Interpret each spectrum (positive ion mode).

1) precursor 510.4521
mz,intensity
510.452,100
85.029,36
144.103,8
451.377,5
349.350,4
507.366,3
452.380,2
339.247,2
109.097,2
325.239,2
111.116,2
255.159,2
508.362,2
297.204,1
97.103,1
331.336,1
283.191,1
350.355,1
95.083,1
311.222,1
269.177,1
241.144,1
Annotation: [M+H]+ of CAR 24:1, C31H59NO4 (rule-based lipid annotation). The chain is known only by its carbons and double bonds. It comes off at 9.5 min.
Assigned peaks: 85.029 C4H5O2+; 144.103 C7H14NO2+; 255.159 C14H23O4+; 325.239 C19H33O4+; 331.336 C24H43+; 510.452 C31H60NO4+ (precursor)

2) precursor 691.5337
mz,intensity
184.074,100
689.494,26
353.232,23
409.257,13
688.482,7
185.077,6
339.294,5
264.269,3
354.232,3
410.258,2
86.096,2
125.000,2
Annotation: No confident match or formula. It comes off at 9.5 min.

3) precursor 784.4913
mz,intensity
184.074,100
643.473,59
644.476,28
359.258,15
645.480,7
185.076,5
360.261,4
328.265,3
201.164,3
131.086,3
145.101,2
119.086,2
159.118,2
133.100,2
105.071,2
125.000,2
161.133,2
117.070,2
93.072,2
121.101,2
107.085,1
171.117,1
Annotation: Ion formula C45H71NO8P+; adduct and structure open. Confidence 0.95. It comes off at 9.5 min.
Assigned peaks: 184.074 C5H15NO4P+; 359.258 C23H35O3+; 643.473 C43H63O4+

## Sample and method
Source given for the study: food metagenome
Acquired on: maXis
Sample metadata: method: C18 RP-UHPLC, Bruker maXis Impact Q-TOF, positive mode LC-MS/MS; material: food and beverage; extract: ethanol
Dataset: Global Foodomics dataset 3500
